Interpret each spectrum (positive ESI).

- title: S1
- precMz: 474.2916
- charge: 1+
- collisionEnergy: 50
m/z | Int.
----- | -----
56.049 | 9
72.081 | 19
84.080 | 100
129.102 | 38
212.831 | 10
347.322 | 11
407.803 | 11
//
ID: C21H40N5O7+; most likely C21H39N5O7 as [M+H]+. No structure assigned. Confidence 0.94. Eluted at 713 s.
Peak formulas, by exact mass: 56.049: C3H6N+; 72.081: C4H10N+; 84.080: C5H10N+; 129.102: C6H13N2O+

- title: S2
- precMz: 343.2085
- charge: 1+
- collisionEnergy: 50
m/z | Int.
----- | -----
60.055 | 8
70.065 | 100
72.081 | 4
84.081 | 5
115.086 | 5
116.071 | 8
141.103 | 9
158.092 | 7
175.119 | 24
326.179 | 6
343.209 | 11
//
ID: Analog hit: a known compound | CCC(C)C(N)C(=O)N1CCCC1C(=O)NC(CCCN=C(N)N)C(=O)O | [M+H]+ | delta -42.0470 | -C3H6. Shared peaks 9, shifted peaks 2. Ion C14H27N6O4+, neutral C14H26N6O4. The scaffold is a hypothesis. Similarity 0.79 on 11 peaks. Eluted at 744 s.
Peak formulas, by exact mass: 70.065: C4H8N+; 72.081: C4H10N+; 84.081: C5H10N+; 115.086: C5H11N2O+; 116.071: C5H10NO2+; 141.103: C7H13N2O+; 158.092: C6H12N3O2+; 175.119: C6H15N4O2+; 343.209: C14H27N6O4+ (precursor)

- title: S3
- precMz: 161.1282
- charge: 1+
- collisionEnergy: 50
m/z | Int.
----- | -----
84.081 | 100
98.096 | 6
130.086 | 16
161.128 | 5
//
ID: Ion formula C7H17N2O2+; adduct and structure open. Class: Carboxylic acids and derivatives. Confidence 1.00. Eluted at 748 s.
Peak formulas, by exact mass: 84.081: C5H10N+ (loss of C2H7NO2); 98.096: C6H12N+ (loss of CH5NO2); 130.086: C6H12NO2+ (loss of CH5N); 161.128: C7H17N2O2+ (precursor)

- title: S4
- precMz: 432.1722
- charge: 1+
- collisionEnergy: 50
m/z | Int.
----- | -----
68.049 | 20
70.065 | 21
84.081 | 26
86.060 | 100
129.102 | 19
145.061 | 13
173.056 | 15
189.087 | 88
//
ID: C16H26N5O9+; most likely C16H25N5O9 as [M+H]+. No structure assigned. Confidence 0.97. Eluted at 751 s.
Peak formulas, by exact mass: 68.049: C4H6N+; 70.065: C4H8N+; 84.081: C5H10N+; 86.060: C4H8NO+; 129.102: C6H13N2O+; 145.061: C5H9N2O3+; 173.056: C6H9N2O4+; 189.087: C7H13N2O4+

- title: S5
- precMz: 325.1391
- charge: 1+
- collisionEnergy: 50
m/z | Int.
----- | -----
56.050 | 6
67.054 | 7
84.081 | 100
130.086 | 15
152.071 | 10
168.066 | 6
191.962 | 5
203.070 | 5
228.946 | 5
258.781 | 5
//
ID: Ion formula probably C15H21N2O6+. Confidence 0.68. Eluted at 763 s.
Peak formulas, by exact mass: 56.050: C3H6N+; 67.054: C5H7+; 84.081: C5H10N+; 130.086: C6H12NO2+; 152.071: C8H10NO2+; 168.066: C8H10NO3+; 203.070: C12H11O3+

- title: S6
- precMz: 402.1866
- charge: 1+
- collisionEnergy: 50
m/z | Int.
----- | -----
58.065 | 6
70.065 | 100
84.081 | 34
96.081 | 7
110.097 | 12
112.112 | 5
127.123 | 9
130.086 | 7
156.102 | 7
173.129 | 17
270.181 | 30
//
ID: Ion C17H28N3O8+; neutral C17H27N3O8, RDBE 6; structure open. Eluted at 765 s.
Peak formulas, by exact mass: 58.065: C3H8N+; 70.065: C4H8N+; 84.081: C5H10N+; 96.081: C6H10N+; 110.097: C7H12N+; 112.112: C7H14N+; 127.123: C7H15N2+; 130.086: C6H12NO2+; 156.102: C8H14NO2+; 173.129: C8H17N2O2+; 270.181: C13H24N3O3+

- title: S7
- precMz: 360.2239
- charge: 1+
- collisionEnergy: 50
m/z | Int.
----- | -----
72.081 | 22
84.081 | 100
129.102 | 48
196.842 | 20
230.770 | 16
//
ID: C15H30N5O5+; most likely C15H29N5O5 as [M+H]+. No structure assigned. Confidence 0.98. Eluted at 789 s.
Peak formulas, by exact mass: 72.081: C4H10N+; 84.081: C5H10N+; 129.102: C6H13N2O+

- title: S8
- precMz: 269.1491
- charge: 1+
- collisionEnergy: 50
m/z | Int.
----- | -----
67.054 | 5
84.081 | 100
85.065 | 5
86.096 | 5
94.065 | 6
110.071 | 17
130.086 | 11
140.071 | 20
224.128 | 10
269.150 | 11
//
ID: Ion formula probably C13H21N2O4+. Class: Carboxylic acids and derivatives. Confidence 0.79. Eluted at 798 s.
Peak formulas, by exact mass: 67.054: C5H7+; 84.081: C5H10N+; 85.065: C5H9O+; 86.096: C5H12N+; 94.065: C6H8N+; 130.086: C6H12NO2+; 140.071: C7H10NO2+; 224.128: C12H18NO3+ (loss of CH3NO); 269.150: C13H21N2O4+ (precursor)

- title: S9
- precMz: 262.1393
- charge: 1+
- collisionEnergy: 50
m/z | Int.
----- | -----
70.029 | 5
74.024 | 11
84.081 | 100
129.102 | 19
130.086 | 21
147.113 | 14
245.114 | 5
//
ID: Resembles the [M+H]+ spectrum of Lysyl-serine (NCCCCC(N)C(=O)NC(CO)C(=O)O, m/z 234.1448); the precursor differs by +CO. 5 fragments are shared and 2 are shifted. So [M+H]+ of C10H19N3O5. The scaffold is a hypothesis. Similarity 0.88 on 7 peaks. Eluted at 801 s.
Peak formulas, by exact mass: 84.081: C5H10N+; 129.102: C6H13N2O+; 130.086: C6H12NO2+; 147.113: C6H15N2O2+

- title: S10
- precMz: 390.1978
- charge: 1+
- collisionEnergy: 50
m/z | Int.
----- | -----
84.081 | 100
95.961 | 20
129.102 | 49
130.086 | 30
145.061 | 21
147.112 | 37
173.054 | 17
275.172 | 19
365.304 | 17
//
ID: C15H28N5O7+; most likely C15H27N5O7 as [M+H]+. No structure assigned. Class: Polypeptides. Confidence 0.98. Eluted at 807 s.
Peak formulas, by exact mass: 84.081: C5H10N+; 129.102: C6H13N2O+; 130.086: C6H12NO2+; 145.061: C5H9N2O3+; 147.112: C6H15N2O2+

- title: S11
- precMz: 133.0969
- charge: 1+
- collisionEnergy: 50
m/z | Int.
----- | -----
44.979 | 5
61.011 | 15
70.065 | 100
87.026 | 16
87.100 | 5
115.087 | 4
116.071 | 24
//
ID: Ion formula C5H13N2O2+; adduct and structure open. Another ion of the same compound would help confirm this. Confidence 0.98. Eluted at 826 s.
Peak formulas, by exact mass: 70.065: C4H8N+ (loss of CH5NO2); 115.087: C5H11N2O+ (loss of H2O); 116.071: C5H10NO2+ (loss of NH3)

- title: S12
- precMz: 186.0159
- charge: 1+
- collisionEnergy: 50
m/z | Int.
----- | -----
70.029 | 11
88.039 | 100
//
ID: Ion formula C3H9NO6P+; adduct and structure open. Confidence 0.99. Eluted at 849 s.
Peak formulas, by exact mass: 70.029: C3H4NO+; 88.039: C3H6NO2+ (loss of H3PO4)

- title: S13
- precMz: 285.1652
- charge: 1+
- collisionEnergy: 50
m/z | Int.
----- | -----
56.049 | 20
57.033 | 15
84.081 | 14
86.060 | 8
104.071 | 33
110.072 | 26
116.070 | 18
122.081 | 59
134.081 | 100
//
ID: C10H25N2O7+; most likely C10H24N2O7 as [M+H]+. No structure assigned. Confidence 0.81. Eluted at 864 s.
Peak formulas, by exact mass: 56.049: C3H6N+; 57.033: C3H5O+; 84.081: C5H10N+; 86.060: C4H8NO+; 104.071: C4H10NO2+; 116.070: C5H10NO2+; 122.081: C4H12NO3+; 134.081: C5H12NO3+
Chance of each structure for C10H24N2O7 [M+H]+: 13% OCC(CO)(CO)NCOCNC(CO)(CO)CO (in silico); 87% not listed

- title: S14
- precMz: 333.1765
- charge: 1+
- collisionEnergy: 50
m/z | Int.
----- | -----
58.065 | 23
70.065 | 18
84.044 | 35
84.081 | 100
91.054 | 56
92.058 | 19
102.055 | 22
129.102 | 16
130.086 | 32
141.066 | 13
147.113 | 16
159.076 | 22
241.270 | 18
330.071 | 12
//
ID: C13H25N4O6+; most likely C13H24N4O6 as [M+H]+. No structure assigned. Class: Polypeptides. Confidence 0.98. Eluted at 864 s.
Peak formulas, by exact mass: 58.065: C3H8N+; 70.065: C4H8N+; 84.044: C4H6NO+; 84.081: C5H10N+; 91.054: C7H7+; 102.055: C4H8NO2+; 129.102: C6H13N2O+; 130.086: C6H12NO2+; 141.066: C6H9N2O2+; 147.113: C6H15N2O2+; 159.076: C6H11N2O3+

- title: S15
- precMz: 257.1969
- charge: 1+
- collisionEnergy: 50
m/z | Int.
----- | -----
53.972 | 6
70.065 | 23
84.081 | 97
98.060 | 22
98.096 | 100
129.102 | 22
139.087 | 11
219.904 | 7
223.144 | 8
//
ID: Ion formula C12H25N4O2+; adduct and structure open. Confidence 0.93. Eluted at 944 s.
Peak formulas, by exact mass: 70.065: C4H8N+; 84.081: C5H10N+; 98.060: C5H8NO+; 98.096: C6H12N+; 129.102: C6H13N2O+; 139.087: C7H11N2O+

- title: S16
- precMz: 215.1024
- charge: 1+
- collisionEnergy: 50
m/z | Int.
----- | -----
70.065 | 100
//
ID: Ion formula C9H15N2O4+; adduct and structure open. Class: Carboxylic acids and derivatives. Confidence 0.98. Eluted at 1155 s.
Peak formulas, by exact mass: 70.065: C4H8N+

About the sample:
Instrument: Thermo Orbitrap Exploris 240
Run type: pooled QC
Run details: material: Bacterial cells
Study: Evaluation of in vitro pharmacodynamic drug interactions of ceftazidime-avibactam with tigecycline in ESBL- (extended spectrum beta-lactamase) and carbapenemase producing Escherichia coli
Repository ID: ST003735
